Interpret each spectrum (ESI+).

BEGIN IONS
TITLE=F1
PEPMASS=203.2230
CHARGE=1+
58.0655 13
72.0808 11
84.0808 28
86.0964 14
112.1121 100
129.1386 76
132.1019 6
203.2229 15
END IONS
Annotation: Neutral formula C10H26N4 ([M+H]+); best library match Spermine, SMILES NCCCNCCCCNCCCN. tR 119 s.

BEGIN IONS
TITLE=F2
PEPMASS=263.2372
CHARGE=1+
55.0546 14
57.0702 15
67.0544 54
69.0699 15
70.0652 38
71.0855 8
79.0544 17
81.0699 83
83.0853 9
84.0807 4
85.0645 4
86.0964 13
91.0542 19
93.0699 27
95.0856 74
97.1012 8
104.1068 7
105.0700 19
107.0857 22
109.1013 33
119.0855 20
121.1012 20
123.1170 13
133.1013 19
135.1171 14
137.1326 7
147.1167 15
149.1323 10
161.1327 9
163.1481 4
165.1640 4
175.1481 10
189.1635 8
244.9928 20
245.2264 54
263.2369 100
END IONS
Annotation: Main product ions: 95.0856 C7H11+, 81.0699 C6H9+. FA 18:2, C18H32O2, [M+H-H2O]+ (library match). tR 121 s.

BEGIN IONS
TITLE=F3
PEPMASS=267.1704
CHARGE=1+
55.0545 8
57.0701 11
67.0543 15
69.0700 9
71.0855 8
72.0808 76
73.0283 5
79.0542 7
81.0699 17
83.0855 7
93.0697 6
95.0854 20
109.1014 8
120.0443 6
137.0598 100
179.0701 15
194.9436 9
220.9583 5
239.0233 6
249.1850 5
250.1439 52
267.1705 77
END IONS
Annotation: Main product ions: 250.1439 C14H20NO3+, 137.0598 C8H9O2+, 72.0808 C4H10N+. Ion formula C14H23N2O3+; adduct and structure open. tR 122 s.

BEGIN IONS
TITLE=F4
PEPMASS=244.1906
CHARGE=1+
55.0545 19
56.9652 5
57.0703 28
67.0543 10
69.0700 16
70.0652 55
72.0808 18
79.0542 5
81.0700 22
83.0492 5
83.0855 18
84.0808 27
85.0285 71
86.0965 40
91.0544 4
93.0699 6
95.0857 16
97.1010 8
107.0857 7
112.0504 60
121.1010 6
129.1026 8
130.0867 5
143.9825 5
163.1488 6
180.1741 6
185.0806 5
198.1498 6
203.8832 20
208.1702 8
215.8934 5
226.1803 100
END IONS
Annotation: Main product ions: 226.1803 C13H24NO2+, 85.0285 C4H5O2+. Ion formula C13H26NO3+; adduct and structure open. tR 123 s.

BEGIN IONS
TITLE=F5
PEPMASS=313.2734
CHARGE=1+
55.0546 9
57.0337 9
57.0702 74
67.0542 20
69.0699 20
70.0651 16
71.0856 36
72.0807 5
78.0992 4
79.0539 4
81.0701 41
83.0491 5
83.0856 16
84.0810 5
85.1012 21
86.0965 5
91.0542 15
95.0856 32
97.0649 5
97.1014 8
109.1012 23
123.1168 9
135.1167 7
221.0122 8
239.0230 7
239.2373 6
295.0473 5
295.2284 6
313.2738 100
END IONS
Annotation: Fragment formulas: 109.1012 C8H13+, 95.0856 C7H11+, 85.1012 C6H13+, 81.0701 C6H9+, 71.0856 C5H11+, 57.0702 C4H9+. The ion is best explained as C19H37O3+. tR 126 s.

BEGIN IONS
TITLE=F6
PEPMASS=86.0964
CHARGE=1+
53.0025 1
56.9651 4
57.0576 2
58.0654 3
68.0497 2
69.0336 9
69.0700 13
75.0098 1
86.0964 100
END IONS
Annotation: Fragments: 69.0700 C5H9+, 58.0654 C3H8N+. Ion formula C5H12N+; adduct and structure open. Possibly formed in the source. tR 129 s.

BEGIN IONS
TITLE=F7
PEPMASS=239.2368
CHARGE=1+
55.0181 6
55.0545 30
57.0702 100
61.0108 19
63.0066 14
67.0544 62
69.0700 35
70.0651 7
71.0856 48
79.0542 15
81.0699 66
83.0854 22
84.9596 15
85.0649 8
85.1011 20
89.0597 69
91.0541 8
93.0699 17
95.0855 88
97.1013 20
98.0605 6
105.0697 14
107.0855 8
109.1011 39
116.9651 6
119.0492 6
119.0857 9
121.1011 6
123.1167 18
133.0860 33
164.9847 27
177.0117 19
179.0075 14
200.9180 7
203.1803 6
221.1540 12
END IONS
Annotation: Ion formula C16H31O+; adduct and structure open. tR 130 s.
Ranked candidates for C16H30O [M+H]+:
  hexadec-1-yn-3-ol, C#CC(O)CCCCCCCCCCCCC, p=7%
  hexadec-1-en-5-one, C=CCCC(=O)CCCCCCCCCCC, p=4%
  not listed, p=89%

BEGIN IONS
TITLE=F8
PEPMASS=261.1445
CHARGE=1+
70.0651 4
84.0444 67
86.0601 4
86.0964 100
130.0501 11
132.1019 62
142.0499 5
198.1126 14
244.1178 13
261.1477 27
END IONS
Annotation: Marker ions: 86.0964 leucine/isoleucine immonium. gamma-Glutamylleucine, C11H20N2O5, [M+H]+, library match (level 2). SMILES CC(C)CC(N=C(O)CCC(N)C(=O)O)C(=O)O Regioisomers cannot be ruled out by MS2. tR 131 s.

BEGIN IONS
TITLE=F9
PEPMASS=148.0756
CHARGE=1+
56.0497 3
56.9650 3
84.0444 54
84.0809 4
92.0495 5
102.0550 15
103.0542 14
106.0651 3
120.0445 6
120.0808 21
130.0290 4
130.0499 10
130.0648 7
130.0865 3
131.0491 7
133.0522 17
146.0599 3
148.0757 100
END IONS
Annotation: Main product ions: 131.0491 C9H7O+, 130.0648 C9H8N+, 120.0808 C8H10N+, 120.0445 C7H6NO+, 103.0542 C8H7+, 84.0444 C4H6NO+. Ion formula C9H10NO+; adduct and structure open. Possibly formed in the source. tR 136 s.

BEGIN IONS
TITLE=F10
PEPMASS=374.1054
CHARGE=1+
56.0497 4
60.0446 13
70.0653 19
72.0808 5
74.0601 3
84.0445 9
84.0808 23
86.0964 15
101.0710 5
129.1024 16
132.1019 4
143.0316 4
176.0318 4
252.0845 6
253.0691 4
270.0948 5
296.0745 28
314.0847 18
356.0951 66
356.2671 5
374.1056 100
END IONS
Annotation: Peaks explained: 356.0951 C13H19NNaO9+, 296.0745 C11H15NNaO7+, 84.0808 C5H10N+, 70.0653 C4H8N+. Likely formula C13H21NO10 ([M+Na]+, ion C13H21NNaO10+). tR 137 s.
Ranked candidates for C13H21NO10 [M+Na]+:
  N-Acetyl-9-O-acetylneuraminic acid, CC(=O)NC1C(O)CC(O)(C(=O)O)OC1C(O)C(O)COC(C)=O, p=16%
  CC(=O)NC1C(OC(C)=O)CC(O)(C(=O)O)OC1C(O)C(O)CO, p=14%
  7-O-Acetyl-N-acetylneuraminic acid, CC(=O)NC1C(O)CC(O)(C(=O)O)OC1C(OC(C)=O)C(O)CO, p=7%
  CC(=O)NC1C(O)CC(O)(C(=O)O)OC1C(O)C(CO)OC(C)=O, p=4%
  not listed, p=59%

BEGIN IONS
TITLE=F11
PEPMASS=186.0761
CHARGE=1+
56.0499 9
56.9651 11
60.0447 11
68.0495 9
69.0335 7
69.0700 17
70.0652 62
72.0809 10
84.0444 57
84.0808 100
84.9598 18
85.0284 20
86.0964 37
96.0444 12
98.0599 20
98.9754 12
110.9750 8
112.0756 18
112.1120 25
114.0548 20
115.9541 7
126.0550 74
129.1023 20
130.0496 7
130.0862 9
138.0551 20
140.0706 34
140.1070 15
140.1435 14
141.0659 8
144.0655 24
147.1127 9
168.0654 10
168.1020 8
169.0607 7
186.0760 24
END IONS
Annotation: Main product ions: 126.0550 C6H8NO2+, 84.0808 C5H10N+, 84.0444 C4H6NO+, 70.0652 C4H8N+. Ion formula C8H12NO4+; adduct and structure open. tR 138 s.

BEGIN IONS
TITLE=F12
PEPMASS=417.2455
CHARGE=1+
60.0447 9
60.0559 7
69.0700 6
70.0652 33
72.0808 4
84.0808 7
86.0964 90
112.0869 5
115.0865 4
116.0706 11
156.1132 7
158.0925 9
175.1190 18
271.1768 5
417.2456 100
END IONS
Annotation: Fragment formulas: 175.1190 C6H15N4O2+, 86.0964 C5H12N+, 70.0652 C4H8N+. Likely formula C17H32N6O6 ([M+H]+, ion C17H33N6O6+). tR 141 s.

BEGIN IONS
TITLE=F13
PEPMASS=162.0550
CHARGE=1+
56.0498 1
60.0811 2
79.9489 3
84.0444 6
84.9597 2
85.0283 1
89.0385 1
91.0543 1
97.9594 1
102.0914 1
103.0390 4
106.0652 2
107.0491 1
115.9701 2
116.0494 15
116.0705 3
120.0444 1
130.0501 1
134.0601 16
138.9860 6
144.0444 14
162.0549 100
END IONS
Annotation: Fragment formulas: 144.0444 C9H6NO+, 134.0601 C8H8NO+, 116.0494 C8H6N+. Ion formula C9H8NO2+; adduct and structure open. tR 142 s.

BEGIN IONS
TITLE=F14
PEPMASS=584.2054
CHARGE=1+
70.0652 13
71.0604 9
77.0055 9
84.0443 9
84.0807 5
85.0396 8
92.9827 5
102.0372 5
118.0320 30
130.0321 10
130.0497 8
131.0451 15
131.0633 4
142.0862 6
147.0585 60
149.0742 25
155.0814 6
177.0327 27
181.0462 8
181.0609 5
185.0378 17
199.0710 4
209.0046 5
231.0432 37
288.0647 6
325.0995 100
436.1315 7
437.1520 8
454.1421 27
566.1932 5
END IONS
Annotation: Main product ions: 454.1421 C15H28N5O7S2+, 149.0742 C5H13N2OS+, 147.0585 C5H11N2OS+, 131.0451 C4H7N2O3+, 118.0320 C4H8NOS+, 70.0652 C4H8N+. Likely formula C21H37N5O10S2 ([M+H]+, ion C21H38N5O10S2+). tR 145 s.
Ranked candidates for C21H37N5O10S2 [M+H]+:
  CC(C)(CO)C(O)C(=O)NCCC(=O)NCCSSCC(NC(=O)CCC(N)C(=O)O)C(=O)NCC(=O)O (in silico), p=23%
  not listed, p=77%

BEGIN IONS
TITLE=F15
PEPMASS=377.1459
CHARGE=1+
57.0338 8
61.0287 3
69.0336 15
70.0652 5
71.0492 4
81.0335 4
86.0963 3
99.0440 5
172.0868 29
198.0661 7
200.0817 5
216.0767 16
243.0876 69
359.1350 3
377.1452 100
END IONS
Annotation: Peaks explained: 243.0876 C12H11N4O2+, 216.0767 C11H10N3O2+, 198.0661 C11H8N3O+, 172.0868 C10H10N3+, 69.0336 C4H5O+, 57.0338 C3H5O+. Level 2: Riboflavin | C17H20N4O6 | [M+H]+ | Cc1cc2nc3c(=O)[nH]c(=O)nc-3n(CC(O)C(O)C(O)CO)c2cc1C Regioisomers cannot be ruled out by MS2. tR 150 s.

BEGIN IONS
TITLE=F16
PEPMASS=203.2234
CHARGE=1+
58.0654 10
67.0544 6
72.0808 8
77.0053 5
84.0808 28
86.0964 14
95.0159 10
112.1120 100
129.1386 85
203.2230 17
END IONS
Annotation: Fragments: 129.1386 C7H17N2+, 84.0808 C5H10N+, 72.0808 C4H10N+, 58.0654 C3H8N+. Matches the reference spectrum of Spermine. Formula C10H26N4, ion [M+H]+, structure NCCCNCCCCNCCCN. tR 151 s.

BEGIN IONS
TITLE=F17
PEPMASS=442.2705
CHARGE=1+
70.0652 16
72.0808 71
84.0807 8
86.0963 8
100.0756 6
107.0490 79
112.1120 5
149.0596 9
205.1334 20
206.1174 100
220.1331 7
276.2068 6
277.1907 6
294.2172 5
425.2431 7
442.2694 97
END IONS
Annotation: Assigned ions: 206.1174 C12H16NO2+, 107.0490 C7H7O+. Likely formula C25H35N3O4 ([M+H]+, ion C25H36N3O4+). tR 152 s.
Ranked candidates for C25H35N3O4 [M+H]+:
  NCCCCN(CCCNC(=O)CCc1ccc(O)cc1)C(=O)CCc1ccc(O)cc1 (in silico), p=17%
  O=C(CCc1ccc(O)cc1)NCCCCNCCCNC(=O)CCc1ccc(O)cc1 (in silico), p=3%
  not listed, p=80%

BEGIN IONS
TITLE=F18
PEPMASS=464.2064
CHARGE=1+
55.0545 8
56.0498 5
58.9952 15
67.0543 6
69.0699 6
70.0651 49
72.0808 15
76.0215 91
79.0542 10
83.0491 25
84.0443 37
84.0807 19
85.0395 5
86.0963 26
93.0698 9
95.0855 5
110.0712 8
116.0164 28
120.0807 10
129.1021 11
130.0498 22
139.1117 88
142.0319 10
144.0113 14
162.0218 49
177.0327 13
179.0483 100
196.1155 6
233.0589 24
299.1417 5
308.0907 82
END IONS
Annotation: Assigned ions: 308.0907 C10H18N3O6S+, 139.1117 C9H15O+, 76.0215 C2H6NS+. Formula C19H33N3O8S, ion [M+H]+. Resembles 4-hydroxynonenal glutathione (CCCCCC(O)C(CC=O)SCC(NC(=O)CCC(N)C(=O)O)C(=O)NCC(=O)O) but not peak for peak; possibly an isomer. tR 153 s.

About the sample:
Source: Mus musculus
Mass spectrometer: Q Exactive
Material: large intestine tissue
Health: Chagas disease
Time: 12 days post infection
Setting: 5 cm from anus
Treatment: Trypanosoma cruzi infection
Method: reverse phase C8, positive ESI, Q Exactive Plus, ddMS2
Dataset: Mice GIMap Large-Intestine Positive
Accession: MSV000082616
